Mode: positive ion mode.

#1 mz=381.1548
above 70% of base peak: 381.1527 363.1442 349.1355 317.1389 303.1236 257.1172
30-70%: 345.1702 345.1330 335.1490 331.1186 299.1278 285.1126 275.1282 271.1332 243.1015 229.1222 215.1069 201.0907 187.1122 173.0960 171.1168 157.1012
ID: Unassigned. Retention time: 5.7 min.

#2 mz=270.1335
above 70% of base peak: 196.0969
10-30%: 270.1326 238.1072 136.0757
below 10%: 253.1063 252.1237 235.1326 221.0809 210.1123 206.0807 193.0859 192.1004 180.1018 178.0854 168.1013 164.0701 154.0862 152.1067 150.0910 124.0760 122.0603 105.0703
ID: The ion is C13H20NO5+. Retention time: 5.3 min.
Fragment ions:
  270.1326 C13H20NO5+ precursor
  238.1072 C12H16NO4+ (loss of CH4O)
  210.1123 C11H16NO3+ (loss of C2H4O2)
  196.0969 C10H14NO3+ (loss of C3H6O2)
  180.1018 C10H14NO2+ (loss of C3H6O3)
  154.0862 C8H12NO2+
  136.0757 C8H10NO+

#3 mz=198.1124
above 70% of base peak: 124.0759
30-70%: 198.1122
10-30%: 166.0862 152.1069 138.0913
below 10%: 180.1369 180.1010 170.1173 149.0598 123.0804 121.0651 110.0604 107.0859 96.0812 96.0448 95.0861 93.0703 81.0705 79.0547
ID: Ion C10H16NO3+, likely [M+H]+ of C10H15NO3; structure open. Retention time: 5.0 min.
Fragment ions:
  198.1122 C10H16NO3+ precursor
  166.0862 C9H12NO2+ (loss of CH4O)
  152.1069 C9H14NO+ (loss of CH2O2)
  138.0913 C8H12NO+ (loss of C2H4O2)
  124.0759 C7H10NO+ (loss of C3H6O2)
  110.0604 C6H8NO+ (loss of C4H8O2)

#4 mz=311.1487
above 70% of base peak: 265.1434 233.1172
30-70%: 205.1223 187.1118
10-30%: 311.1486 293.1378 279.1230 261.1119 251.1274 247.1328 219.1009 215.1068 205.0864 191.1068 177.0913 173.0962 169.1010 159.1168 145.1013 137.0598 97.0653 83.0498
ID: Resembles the [M+H]+ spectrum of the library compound (COC(=O)C1=CC(O)C23OOC1CC2(C)CCC3C(C)C, m/z 297.1697); the precursor differs by +O -H2. Formula C16H22O6, [M+H]+. The link is tentative. Retention time: 6.5 min.
Fragment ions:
  311.1486 C16H23O6+ precursor
  279.1230 C15H19O5+ (loss of CH4O)
  265.1434 C15H21O4+ (loss of CH2O2)
  247.1328 C15H19O3+ (loss of CH2O2 + H2O)
  233.1172 C14H17O3+ (loss of C2H6O3)
  215.1068 C14H15O2+ (loss of C2H8O4)
  205.1223 C13H17O2+
  205.0864 C12H13O3+
  191.1068 C12H15O2+
  187.1118 C13H15O+
  159.1168 C12H15+
  137.0598 C8H9O2+
  97.0653 C6H9O+
  83.0498 C5H7O+

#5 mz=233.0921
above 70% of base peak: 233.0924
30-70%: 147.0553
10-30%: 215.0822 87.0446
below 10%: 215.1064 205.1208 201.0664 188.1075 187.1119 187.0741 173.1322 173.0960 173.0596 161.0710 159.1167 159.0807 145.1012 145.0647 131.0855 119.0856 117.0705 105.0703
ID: Ion C12H13N2O3+, likely [M+H]+ of C12H12N2O3; structure open. Retention time: 5.4 min.
Fragment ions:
  233.0924 C12H13N2O3+ precursor
  215.0822 C12H11N2O2+ (loss of H2O)
  201.0664 C11H9N2O2+ (loss of CH4O)
  161.0710 C9H9N2O+ (loss of C3H4O2)
  147.0553 C8H7N2O+ (loss of C4H6O2)
  87.0446 C4H7O2+

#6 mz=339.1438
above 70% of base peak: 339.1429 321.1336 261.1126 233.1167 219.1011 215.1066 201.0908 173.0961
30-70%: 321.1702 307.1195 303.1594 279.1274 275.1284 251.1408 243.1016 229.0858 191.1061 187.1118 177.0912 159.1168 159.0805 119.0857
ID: Ion C17H23O7+, likely [M+H]+ of C17H22O7; structure open. Retention time: 6.0 min.
Fragment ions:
  339.1429 C17H23O7+ precursor
  321.1336 C17H21O6+ (loss of H2O)
  307.1195 C16H19O6+ (loss of CH4O)
  275.1284 C16H19O4+ (loss of CH2O2 + H2O)
  261.1126 C15H17O4+ (loss of C2H6O3)
  243.1016 C15H15O3+ (loss of C2H8O4)
  229.0858 C14H13O3+
  215.1066 C14H15O2+
  201.0908 C13H13O2+
  187.1118 C13H15O+
  177.0912 C11H13O2+
  159.1168 C12H15+
  159.0805 C11H11O+
  119.0857 C9H11+

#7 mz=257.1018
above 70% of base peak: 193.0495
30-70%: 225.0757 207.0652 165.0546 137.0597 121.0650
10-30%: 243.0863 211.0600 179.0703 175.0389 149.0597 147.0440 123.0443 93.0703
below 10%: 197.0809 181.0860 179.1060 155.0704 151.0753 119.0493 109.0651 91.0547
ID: Ion C12H17O6+, likely [M+H]+ of C12H16O6; structure open. Retention time: 5.5 min.
Fragment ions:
  243.0863 C11H15O6+ (loss of CH2)
  225.0757 C11H13O5+ (loss of CH4O)
  211.0600 C10H11O5+ (loss of C2H6O)
  207.0652 C11H11O4+ (loss of CH6O2)
  197.0809 C10H13O4+ (loss of C2H4O2)
  193.0495 C10H9O4+ (loss of C2H8O2)
  181.0860 C10H13O3+ (loss of C2H4O3)
  179.0703 C10H11O3+ (loss of C2H6O3)
  175.0389 C10H7O3+ (loss of C2H10O3)
  165.0546 C9H9O3+ (loss of C3H8O3)
  155.0704 C8H11O3+
  151.0753 C9H11O2+
  149.0597 C9H9O2+
  147.0440 C9H7O2+
  137.0597 C8H9O2+
  123.0443 C7H7O2+
  121.0650 C8H9O+
  119.0493 C8H7O+
  109.0651 C7H9O+
  93.0703 C7H9+
  91.0547 C7H7+

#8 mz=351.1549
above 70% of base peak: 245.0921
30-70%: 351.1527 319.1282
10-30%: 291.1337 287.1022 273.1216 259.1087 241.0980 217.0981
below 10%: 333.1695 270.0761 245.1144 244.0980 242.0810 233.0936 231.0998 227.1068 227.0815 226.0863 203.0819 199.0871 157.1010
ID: The ion is C17H23N2O6+. Retention time: 6.1 min.
Fragment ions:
  351.1527 C17H23N2O6+ precursor
  291.1337 C15H19N2O4+ (loss of C2H4O2)
  273.1216 C12H19NO6+•
  270.0761 C15H12NO4+ (loss of C2H11NO2)
  259.1087 C14H15N2O3+ (loss of C3H8O3)
  245.1144 C10H17N2O5+
  245.0921 C13H13N2O3+
  242.0810 C14H12NO3+
  241.0980 C14H13N2O2+
  217.0981 C12H13N2O2+
  203.0819 C11H11N2O2+
  199.0871 C12H11N2O+

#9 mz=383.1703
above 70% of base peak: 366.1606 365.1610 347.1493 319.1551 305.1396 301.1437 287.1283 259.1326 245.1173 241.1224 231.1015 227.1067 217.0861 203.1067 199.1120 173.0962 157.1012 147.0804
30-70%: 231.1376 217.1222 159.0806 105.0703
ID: Ion C19H27O8+, likely [M+H]+ of C19H26O8; structure open. Retention time: 5.5 min.
Fragment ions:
  365.1610 C19H25O7+ (loss of H2O)
  347.1493 C19H23O6+ (loss of 2 H2O)
  319.1551 C18H23O5+ (loss of CH2O2 + H2O)
  305.1396 C17H21O5+ (loss of C2H6O3)
  301.1437 C18H21O4+ (loss of CH6O4)
  287.1283 C17H19O4+ (loss of C2H8O4)
  245.1173 C15H17O3+
  241.1224 C16H17O2+
  231.1015 C14H15O3+
  217.1222 C14H17O2+
  217.0861 C13H13O3+
  203.1067 C13H15O2+
  199.1120 C14H15O+
  159.0806 C11H11O+
  147.0804 C10H11O+
  105.0703 C8H9+

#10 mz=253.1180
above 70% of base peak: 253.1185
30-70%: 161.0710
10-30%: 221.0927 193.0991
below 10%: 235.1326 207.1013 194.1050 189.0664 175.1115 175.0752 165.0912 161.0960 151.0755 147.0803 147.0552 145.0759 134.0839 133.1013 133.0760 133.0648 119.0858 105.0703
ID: Ion C12H17N2O4+, likely [M+H]+ of C12H16N2O4; structure open. Retention time: 5.6 min.
Fragment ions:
  253.1185 C12H17N2O4+ precursor
  221.0927 C11H13N2O3+ (loss of CH4O)
  194.1050 C10H14N2O2+•
  189.0664 C10H9N2O2+ (loss of C2H8O2)
  175.0752 C11H11O2+ (loss of CH6N2O2)
  165.0912 C10H13O2+ (loss of C2H4N2O2)
  161.0960 C11H13O+ (loss of CH4N2O3)
  161.0710 C9H9N2O+ (loss of C3H8O3)
  151.0755 C9H11O2+
  147.0803 C10H11O+
  147.0552 C8H7N2O+
  133.1013 C10H13+
  133.0760 C8H9N2+
  133.0648 C9H9O+
  119.0858 C9H11+
  105.0703 C8H9+
Chance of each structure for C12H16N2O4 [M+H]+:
  methyl 3-[5-(3-methoxy-3-oxopropyl)pyrazin-2-yl]propanoate, COC(=O)CCc1cnc(CCC(=O)OC)cn1, p=0.11
  other, p=0.89

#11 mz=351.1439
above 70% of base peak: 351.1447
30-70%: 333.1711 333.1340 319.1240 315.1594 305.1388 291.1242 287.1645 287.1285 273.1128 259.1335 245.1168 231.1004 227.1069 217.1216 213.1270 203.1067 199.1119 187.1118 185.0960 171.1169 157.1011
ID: Ion C18H23O7+, likely [M+H]+ of C18H22O7; structure open. Retention time: 5.8 min.
Fragment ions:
  351.1447 C18H23O7+ precursor
  333.1340 C18H21O6+ (loss of H2O)
  305.1388 C17H21O5+ (loss of CH2O2)
  291.1242 C16H19O5+ (loss of C2H4O2)
  287.1285 C17H19O4+ (loss of CH2O2 + H2O)
  273.1128 C16H17O4+ (loss of C2H6O3)
  259.1335 C16H19O3+ (loss of C2H4O4)
  227.1069 C15H15O2+
  203.1067 C13H15O2+
  199.1119 C14H15O+
  187.1118 C13H15O+
  185.0960 C13H13O+
  171.1169 C13H15+

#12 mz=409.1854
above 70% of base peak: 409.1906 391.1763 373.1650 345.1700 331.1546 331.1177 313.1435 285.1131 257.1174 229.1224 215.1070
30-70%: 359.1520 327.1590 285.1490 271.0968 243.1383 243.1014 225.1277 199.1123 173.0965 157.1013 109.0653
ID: No annotation. Retention time: 6.1 min.

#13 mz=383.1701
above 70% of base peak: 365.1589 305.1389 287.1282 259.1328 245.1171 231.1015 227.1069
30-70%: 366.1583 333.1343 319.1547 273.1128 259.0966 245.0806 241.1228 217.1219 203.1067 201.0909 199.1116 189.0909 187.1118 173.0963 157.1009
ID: Ion C19H27O8+, likely [M+H]+ of C19H26O8; structure open. Retention time: 6.0 min.
Fragment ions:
  333.1343 C18H21O6+ (loss of CH6O2)
  319.1547 C18H23O5+ (loss of CH2O2 + H2O)
  305.1389 C17H21O5+ (loss of C2H6O3)
  287.1282 C17H19O4+ (loss of C2H8O4)
  273.1128 C16H17O4+
  259.1328 C16H19O3+
  245.1171 C15H17O3+
  241.1228 C16H17O2+
  231.1015 C14H15O3+
  203.1067 C13H15O2+
  201.0909 C13H13O2+
  199.1116 C14H15O+
  189.0909 C12H13O2+
  187.1118 C13H15O+

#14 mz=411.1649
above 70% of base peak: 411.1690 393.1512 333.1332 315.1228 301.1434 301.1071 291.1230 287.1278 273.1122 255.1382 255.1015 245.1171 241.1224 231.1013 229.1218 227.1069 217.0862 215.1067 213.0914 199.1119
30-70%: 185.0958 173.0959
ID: Ion C20H27O9+, likely [M+H]+ of C20H26O9; structure open. Retention time: 6.2 min.
Fragment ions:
  411.1690 C20H27O9+ precursor
  333.1332 C18H21O6+ (loss of C2H6O3)
  315.1228 C18H19O5+ (loss of C2H8O4)
  301.1434 C18H21O4+
  301.1071 C17H17O5+
  291.1230 C16H19O5+
  287.1278 C17H19O4+
  273.1122 C16H17O4+
  255.1382 C17H19O2+
  245.1171 C15H17O3+
  241.1224 C16H17O2+
  231.1013 C14H15O3+
  227.1069 C15H15O2+
  217.0862 C13H13O3+
  215.1067 C14H15O2+
  213.0914 C14H13O2+
  199.1119 C14H15O+
  185.0958 C13H13O+

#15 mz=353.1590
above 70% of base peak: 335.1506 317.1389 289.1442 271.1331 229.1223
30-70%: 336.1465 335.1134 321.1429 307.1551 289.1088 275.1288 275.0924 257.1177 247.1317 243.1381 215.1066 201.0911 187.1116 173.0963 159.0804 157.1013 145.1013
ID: No confident match or formula. Retention time: 5.1 min.

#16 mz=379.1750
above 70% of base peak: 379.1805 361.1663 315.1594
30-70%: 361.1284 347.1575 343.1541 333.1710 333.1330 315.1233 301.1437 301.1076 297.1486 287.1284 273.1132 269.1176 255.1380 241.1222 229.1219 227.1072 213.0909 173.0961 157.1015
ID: No annotation. Retention time: 5.5 min.

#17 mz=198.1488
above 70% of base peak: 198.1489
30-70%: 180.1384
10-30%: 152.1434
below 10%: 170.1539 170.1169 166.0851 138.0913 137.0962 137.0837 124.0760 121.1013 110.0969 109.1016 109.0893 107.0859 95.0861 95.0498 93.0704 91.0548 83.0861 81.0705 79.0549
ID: The ion is C11H20NO2+. Retention time: 5.5 min.
Fragment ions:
  198.1489 C11H20NO2+ precursor
  180.1384 C11H18NO+ (loss of H2O)
  152.1434 C10H18N+ (loss of CH2O2)
  138.0913 C8H12NO+ (loss of C3H8O)
  124.0760 C7H10NO+ (loss of C4H10O)
  110.0969 C7H12N+ (loss of C4H8O2)
  109.1016 C8H13+ (loss of C3H7NO2)
  95.0861 C7H11+
  81.0705 C6H9+

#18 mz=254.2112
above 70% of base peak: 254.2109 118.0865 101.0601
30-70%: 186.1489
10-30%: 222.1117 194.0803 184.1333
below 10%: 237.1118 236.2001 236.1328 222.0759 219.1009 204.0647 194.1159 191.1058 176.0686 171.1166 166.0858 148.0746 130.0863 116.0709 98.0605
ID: The ion is C15H28NO2+. Retention time: 5.8 min.
Fragment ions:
  254.2109 C15H28NO2+ precursor
  186.1489 C10H20NO2+ (loss of C5H8)
  184.1333 C10H18NO2+ (loss of C5H10)
  130.0863 C6H12NO2+
  118.0865 C5H12NO2+
  101.0601 C5H9O2+
  98.0605 C5H8NO+

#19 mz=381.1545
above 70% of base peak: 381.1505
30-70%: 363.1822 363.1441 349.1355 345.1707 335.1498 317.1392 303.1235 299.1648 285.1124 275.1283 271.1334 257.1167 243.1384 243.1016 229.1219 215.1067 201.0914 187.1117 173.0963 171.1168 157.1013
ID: Unknown. Retention time: 5.9 min.

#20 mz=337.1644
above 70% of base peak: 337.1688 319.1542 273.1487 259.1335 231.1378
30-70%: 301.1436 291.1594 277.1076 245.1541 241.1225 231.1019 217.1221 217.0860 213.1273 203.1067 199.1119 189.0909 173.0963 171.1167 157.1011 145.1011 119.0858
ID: Not annotated. Retention time: 6.4 min.

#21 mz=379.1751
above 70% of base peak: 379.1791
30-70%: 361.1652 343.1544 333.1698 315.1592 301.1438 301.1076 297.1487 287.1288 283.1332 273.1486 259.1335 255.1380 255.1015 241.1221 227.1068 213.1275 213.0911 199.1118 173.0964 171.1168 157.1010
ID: Unassigned. Retention time: 6.1 min.

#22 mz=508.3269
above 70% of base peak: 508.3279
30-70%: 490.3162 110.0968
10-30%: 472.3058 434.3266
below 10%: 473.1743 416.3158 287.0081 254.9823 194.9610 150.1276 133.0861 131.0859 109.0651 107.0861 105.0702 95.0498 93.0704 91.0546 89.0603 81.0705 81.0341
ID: The ion is C28H46NO7+. Retention time: 6.3 min.
Fragment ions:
  508.3279 C28H46NO7+ precursor
  490.3162 C28H44NO6+ (loss of H2O)
  472.3058 C28H42NO5+ (loss of 2 H2O)
  434.3266 C26H44NO4+ (loss of C2H2O3)
  416.3158 C26H42NO3+ (loss of C2H4O4)
  110.0968 C7H12N+
  93.0704 C7H9+
  91.0546 C7H7+

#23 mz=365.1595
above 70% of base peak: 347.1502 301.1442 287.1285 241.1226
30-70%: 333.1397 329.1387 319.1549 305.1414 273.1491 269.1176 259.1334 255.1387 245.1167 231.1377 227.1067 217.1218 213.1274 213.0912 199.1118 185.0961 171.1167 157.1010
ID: No annotation. Retention time: 5.9 min.

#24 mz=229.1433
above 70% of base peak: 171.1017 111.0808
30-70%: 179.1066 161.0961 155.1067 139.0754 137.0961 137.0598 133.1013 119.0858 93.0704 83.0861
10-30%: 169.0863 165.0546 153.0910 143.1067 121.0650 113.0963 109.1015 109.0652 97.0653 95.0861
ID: Ion C12H21O4+, likely [M+H]+ of C12H20O4; structure open. Retention time: 6.4 min.
Fragment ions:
  179.1066 C11H15O2+ (loss of CH6O2)
  171.1017 C9H15O3+ (loss of C3H6O)
  169.0863 C9H13O3+ (loss of C3H8O)
  161.0961 C11H13O+ (loss of CH8O3)
  155.1067 C9H15O2+ (loss of C3H6O2)
  153.0910 C9H13O2+ (loss of C3H8O2)
  143.1067 C8H15O2+ (loss of C4H6O2)
  139.0754 C8H11O2+ (loss of C4H10O2)
  137.0961 C9H13O+ (loss of C3H8O3)
  133.1013 C10H13+ (loss of C2H8O4)
  121.0650 C8H9O+
  119.0858 C9H11+
  113.0963 C7H13O+
  111.0808 C7H11O+
  109.1015 C8H13+
  109.0652 C7H9O+
  97.0653 C6H9O+
  95.0861 C7H11+
  93.0704 C7H9+
  83.0861 C6H11+

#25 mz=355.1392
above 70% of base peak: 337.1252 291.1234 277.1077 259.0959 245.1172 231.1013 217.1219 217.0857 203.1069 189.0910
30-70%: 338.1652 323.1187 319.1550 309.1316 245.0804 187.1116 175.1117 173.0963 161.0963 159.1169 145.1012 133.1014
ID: Ion C17H23O8+, likely [M+H]+ of C17H22O8; structure open. Retention time: 5.4 min.
Fragment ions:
  291.1234 C16H19O5+ (loss of CH2O2 + H2O)
  277.1077 C15H17O5+ (loss of C2H6O3)
  245.1172 C15H17O3+
  217.0857 C13H13O3+
  203.1069 C13H15O2+
  189.0910 C12H13O2+
  187.1116 C13H15O+
  175.1117 C12H15O+
  161.0963 C11H13O+
  159.1169 C12H15+
  133.1014 C10H13+

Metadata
Source given for the study: environmental samples
Acquired on: Q Exactive
Preparation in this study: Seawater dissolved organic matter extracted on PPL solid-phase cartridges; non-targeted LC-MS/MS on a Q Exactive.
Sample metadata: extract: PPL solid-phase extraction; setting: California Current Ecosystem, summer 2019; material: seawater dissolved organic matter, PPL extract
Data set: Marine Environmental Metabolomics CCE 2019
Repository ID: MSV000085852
